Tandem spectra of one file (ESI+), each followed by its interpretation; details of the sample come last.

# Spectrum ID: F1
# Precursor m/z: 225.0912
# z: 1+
225.0901(100) [precursor];
131.0490(24) [C9H7O+ loss of C6H6O];
182.0723(16) [C13H10O+•];
207.1489(14);
179.0853(12) [C14H11+ loss of CH2O2];
207.0800(10) [C15H11O+ loss of H2O];
103.0541(8) [C8H7+ loss of C7H6O2];
104.0620(7) [C8H8+•];
210.0671(7) [C14H10O2+•];
197.0961(6) [C14H13O+ loss of CO]
$$$$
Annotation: Ion formula C15H13O2+; adduct and structure open. RT = 2.5 min

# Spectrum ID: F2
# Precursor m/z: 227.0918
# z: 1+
181.0495(100) [C9H9O4+ loss of C2H6O];
155.0703(84) [C8H11O3+ loss of C3H4O2];
140.0468(51) [C7H8O3+•];
73.0287(40) [C3H5O2+ loss of C8H10O3];
209.0809(29) [C11H13O4+ loss of H2O];
227.0903(21) [precursor];
86.0965(12);
123.0441(12) [C7H7O2+ loss of C4H8O3];
55.0184(4) [C3H3O+ loss of C8H12O4];
173.0813(4) [C8H13O4+ loss of C3H2O]
$$$$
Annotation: Formula C11H14O5 ([M+H]+), rings plus double bonds: 5. No structure assigned. RT = 2.4 min

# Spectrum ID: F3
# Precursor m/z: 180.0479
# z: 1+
117.0572(100) [C8H7N+•];
180.0476(90) [precursor];
163.0449(81) [C9H9NS+•];
152.1068(18);
165.0242(15) [C8H7NOS+•];
132.0444(6) [C8H6NO+ loss of CH4S];
148.0209(6) [C8H6NS+ loss of CH4O];
121.0646(4) [C8H9O+ loss of CHNS];
120.0807(4) [C8H10N+ loss of COS];
174.9850(3)
$$$$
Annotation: Ion C9H10NOS+, likely [M+H]+ of C9H9NOS; structure open. Class: Indoles and derivatives. RT = 2.5 min.
Chance of each structure for C9H9NOS [M+H]+: 3-methylsulfinyl-1H-indole, CS(=O)c1c[nH]c2ccccc12 20% | something else 80%

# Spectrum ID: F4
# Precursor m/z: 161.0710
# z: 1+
161.0708(100) [precursor];
118.0651(25) [C8H8N+ loss of HNCO];
144.0444(20) [C9H6NO+ loss of NH3];
134.0596(5) [C8H8NO+ loss of HCN];
133.0646(4);
105.0701(4) [C8H9+ loss of CN2O];
116.0493(3) [C8H6N+ loss of CH3NO];
119.0858(2);
52.9265(2)
$$$$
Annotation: Ion C9H9N2O+, likely [M+H]+ of C9H8N2O; structure open. Class: Indoles and derivatives. RT = 2.4 min.
Chance of each structure for C9H8N2O [M+H]+: 1H-indole-3-carboxamide, NC(=O)c1c[nH]c2ccccc12 19% | something else 81%

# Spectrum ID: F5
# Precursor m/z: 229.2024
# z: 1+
229.2023(100) [precursor];
155.1178(75) [C8H15N2O+ loss of C3H10N2];
212.1756(18) [C11H22N3O+ loss of NH3];
113.0709(15) [C5H9N2O+ loss of C6H16N2];
112.1119(6) [C7H14N+ loss of C4H11N3O];
211.1222(5);
70.0654(4) [C4H8N+ loss of C7H17N3O];
84.0809(3);
172.1442(3);
170.1540(2)
$$$$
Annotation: Ion C11H25N4O+, likely [M+H]+ of C11H24N4O; structure open. RT = 2.5 min.
Chance of each structure for C11H24N4O [M+H]+: NCCCNCCCCN1CCCNC1=O (in silico) 15% | N-(3-aminopropyl)-N'-(3-isocyanatopropyl)butane-1,4-diamine, NCCCNCCCCNCCCN=C=O 3% | something else 82%

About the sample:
Source given for the study: environmental samples
Acquired on: Q Exactive
This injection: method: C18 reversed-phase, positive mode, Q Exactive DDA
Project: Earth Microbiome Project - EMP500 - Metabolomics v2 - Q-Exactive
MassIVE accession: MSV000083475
